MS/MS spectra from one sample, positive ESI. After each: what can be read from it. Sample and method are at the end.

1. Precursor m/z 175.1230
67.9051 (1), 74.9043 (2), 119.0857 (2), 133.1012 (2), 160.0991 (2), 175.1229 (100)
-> Fragment formulas: 133.1012 C10H13+, 119.0857 C9H11+. The ion is C11H15N2+. Estimated probability 0.90. tR 0.8 min. Energy setting: 35.
Possible structures (probability): 26% methyl-(2,3,4-trimethylphenyl)cyanamide, Cc1ccc(N(C)C#N)c(C)c1C as [M+H]+; 4% 1,2,3,6-tetramethylpyrrolo[1,2-a]pyrazin-2-ium, Cc1ccc2c(C)[n+](C)c(C)cn12 as [M]+; 3% 4,5,6,7-tetramethyl-2H-benzimidazole, Cc1c(C)c(C)c2c(c1C)=NCN=2 as [M+H]+; 67% not listed

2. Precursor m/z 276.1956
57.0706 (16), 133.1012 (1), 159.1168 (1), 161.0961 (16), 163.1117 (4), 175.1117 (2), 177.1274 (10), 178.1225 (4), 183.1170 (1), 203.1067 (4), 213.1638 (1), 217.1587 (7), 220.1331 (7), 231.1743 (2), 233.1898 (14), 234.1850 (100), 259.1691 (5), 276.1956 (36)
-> Fragments: 234.1850 C15H24NO+, 233.1898 C16H25O+, 161.0961 C11H13O+, 57.0706 C4H9+. The ion is C17H26NO2+. Estimated probability 0.93. tR 0.8 min. Energy setting: 35.

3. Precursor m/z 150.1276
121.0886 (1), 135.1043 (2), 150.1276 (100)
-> The ion is C10H16N+. Estimated probability 1.00. tR 0.8 min. Energy setting: 35.

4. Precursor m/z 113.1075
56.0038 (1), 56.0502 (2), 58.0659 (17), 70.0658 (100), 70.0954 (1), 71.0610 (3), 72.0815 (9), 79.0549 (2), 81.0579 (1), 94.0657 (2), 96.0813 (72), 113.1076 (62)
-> Assigned ions: 96.0813 C6H10N+, 72.0815 C4H10N+, 70.0658 C4H8N+, 58.0659 C3H8N+. Likely formula C6H12N2 ([M+H]+, ion C6H13N2+). Estimated probability 0.96. tR 0.8 min. Energy setting: 35.

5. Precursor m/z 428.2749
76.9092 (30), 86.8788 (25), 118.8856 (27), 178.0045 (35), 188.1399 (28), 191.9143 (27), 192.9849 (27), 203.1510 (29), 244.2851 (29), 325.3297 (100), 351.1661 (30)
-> No annotation. tR 0.8 min. Energy setting: 35.

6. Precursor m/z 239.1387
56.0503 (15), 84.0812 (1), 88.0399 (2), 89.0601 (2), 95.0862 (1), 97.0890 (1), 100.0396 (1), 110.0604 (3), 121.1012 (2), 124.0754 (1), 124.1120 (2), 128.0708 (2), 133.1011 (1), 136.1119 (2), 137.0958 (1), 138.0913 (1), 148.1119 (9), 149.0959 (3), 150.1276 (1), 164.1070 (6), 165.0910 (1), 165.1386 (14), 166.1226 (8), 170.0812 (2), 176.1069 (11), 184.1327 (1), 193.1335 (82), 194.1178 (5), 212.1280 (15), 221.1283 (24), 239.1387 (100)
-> Fragments: 221.1283 C12H17N2O2+, 193.1335 C11H17N2O+. The ion is C12H19N2O3+. Estimated probability 0.98. tR 0.9 min. Energy setting: 35.

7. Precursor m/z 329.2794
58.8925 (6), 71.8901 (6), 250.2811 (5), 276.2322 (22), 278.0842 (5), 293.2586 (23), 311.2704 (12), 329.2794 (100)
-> Fragments: 311.2704 C18H35N2O2+, 293.2586 C18H33N2O+, 276.2322 C18H30NO+. The ion is C18H37N2O3+. Estimated probability 0.99. tR 0.9 min. Energy setting: 35.

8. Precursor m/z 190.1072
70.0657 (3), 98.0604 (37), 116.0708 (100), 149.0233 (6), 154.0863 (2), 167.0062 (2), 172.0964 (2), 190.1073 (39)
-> Main product ions: 116.0708 C5H10NO2+, 98.0604 C5H8NO+. The ion is C8H16NO4+. Class: Carboxylic acids and derivatives. Estimated probability 1.00. tR 0.9 min. Energy setting: 35.

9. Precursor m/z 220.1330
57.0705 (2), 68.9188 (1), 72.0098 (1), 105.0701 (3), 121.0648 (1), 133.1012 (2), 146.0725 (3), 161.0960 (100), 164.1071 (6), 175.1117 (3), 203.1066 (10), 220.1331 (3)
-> Assigned ions: 203.1066 C13H15O2+, 164.1071 C10H14NO+, 161.0960 C11H13O+. The ion is C13H18NO2+. Estimated probability 0.98. tR 0.9 min. Energy setting: 35.

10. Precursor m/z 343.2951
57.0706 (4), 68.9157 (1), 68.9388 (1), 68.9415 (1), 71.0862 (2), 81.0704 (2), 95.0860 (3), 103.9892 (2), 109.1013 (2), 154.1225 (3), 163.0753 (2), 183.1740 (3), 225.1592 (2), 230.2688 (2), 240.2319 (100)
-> The ion is C19H39N2O3+. Estimated probability 1.00. tR 1.0 min. Energy setting: 35.

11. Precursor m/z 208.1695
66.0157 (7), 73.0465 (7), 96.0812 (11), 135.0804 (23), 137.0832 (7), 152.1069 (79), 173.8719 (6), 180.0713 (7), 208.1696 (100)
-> Peaks explained: 152.1069 C9H14NO+, 135.0804 C9H11O+, 96.0812 C6H10N+. The ion is C13H22NO+. Estimated probability 0.98. tR 1.0 min. Energy setting: 35.

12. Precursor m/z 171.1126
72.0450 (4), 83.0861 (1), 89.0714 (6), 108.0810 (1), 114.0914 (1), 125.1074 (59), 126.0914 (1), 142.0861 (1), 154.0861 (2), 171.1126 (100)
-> Fragment formulas: 125.1074 C7H13N2+, 89.0714 C3H9N2O+. Likely formula C8H14N2O2 ([M+H]+, ion C8H15N2O2+). Estimated probability 0.85. tR 1.0 min. Energy setting: 35.

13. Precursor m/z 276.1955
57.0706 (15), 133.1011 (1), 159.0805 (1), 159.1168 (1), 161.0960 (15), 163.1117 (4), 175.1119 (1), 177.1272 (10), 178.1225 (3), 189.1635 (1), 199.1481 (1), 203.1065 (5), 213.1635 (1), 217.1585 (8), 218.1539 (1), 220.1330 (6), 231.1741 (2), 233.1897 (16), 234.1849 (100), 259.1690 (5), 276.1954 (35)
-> Main product ions: 234.1849 C15H24NO+, 233.1897 C16H25O+. The ion is C17H26NO2+. Estimated probability 0.93. tR 1.0 min. Energy setting: 35.
Possible structures for C17H25NO2 [M+H]+ (probability): 10% CC(C)(C)c1cc(C2CC(=O)N2)cc(C(C)(C)C)c1O (in silico); 3% 3-(3,5-ditert-butyl-2-hydroxyphenyl)prop-2-enamide, CC(C)(C)c1cc(C=CC(N)=O)c(O)c(C(C)(C)C)c1; 87% not listed

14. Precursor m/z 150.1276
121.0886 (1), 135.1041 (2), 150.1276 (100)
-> The ion is C10H16N+. Estimated probability 1.00. tR 1.0 min. Energy setting: 35.

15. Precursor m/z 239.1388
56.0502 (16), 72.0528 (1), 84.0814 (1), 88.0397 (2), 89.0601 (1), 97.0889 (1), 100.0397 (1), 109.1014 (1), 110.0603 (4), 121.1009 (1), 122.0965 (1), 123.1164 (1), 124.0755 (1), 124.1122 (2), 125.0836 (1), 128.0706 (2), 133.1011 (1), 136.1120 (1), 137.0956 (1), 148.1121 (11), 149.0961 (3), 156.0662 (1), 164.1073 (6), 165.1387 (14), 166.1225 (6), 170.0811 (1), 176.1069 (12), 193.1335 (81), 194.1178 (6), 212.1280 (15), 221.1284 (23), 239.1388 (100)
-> Main product ions: 221.1284 C12H17N2O2+, 193.1335 C11H17N2O+, 56.0502 C3H6N+. The ion is C12H19N2O3+. Class: Carboxylic acids and derivatives. Estimated probability 0.98. tR 1.1 min. Energy setting: 35.

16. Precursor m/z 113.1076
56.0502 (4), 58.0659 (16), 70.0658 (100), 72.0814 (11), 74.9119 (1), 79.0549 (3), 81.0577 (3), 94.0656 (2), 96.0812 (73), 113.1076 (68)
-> Assigned ions: 96.0812 C6H10N+, 72.0814 C4H10N+, 70.0658 C4H8N+, 58.0659 C3H8N+. Likely formula C6H12N2 ([M+H]+, ion C6H13N2+). Estimated probability 0.96. tR 1.1 min. Energy setting: 35.

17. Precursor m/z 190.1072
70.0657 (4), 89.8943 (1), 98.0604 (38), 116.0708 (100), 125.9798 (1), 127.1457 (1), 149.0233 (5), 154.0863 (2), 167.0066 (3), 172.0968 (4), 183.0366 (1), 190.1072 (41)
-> Peaks explained: 116.0708 C5H10NO2+, 98.0604 C5H8NO+. The ion is C8H16NO4+. Estimated probability 1.00. tR 1.1 min. Energy setting: 35.

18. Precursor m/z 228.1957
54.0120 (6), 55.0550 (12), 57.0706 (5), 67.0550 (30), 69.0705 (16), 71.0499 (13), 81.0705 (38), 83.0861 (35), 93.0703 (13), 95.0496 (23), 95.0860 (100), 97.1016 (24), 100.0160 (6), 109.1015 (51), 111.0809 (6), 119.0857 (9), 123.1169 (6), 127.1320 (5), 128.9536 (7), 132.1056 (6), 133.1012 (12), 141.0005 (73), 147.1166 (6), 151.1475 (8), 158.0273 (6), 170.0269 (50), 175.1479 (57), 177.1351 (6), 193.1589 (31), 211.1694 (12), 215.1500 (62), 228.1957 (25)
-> Fragments: 175.1479 C13H19+, 95.0860 C7H11+. The ion is C13H26NO2+. Estimated probability 1.00. tR 1.1 min. Energy setting: 35.

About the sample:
MS platform: Q Exactive
Setting: Puget Sound seawater, 8 m depth, summer
Dose: 90 nM
Treatment: 13C7,15N-labelled homarine
Time: 48 hours
Method: HILIC positive mode DDA
Material: marine particulate matter on filter
Latitude and longitude as deposited: 48.15 N, 123.01 W
Data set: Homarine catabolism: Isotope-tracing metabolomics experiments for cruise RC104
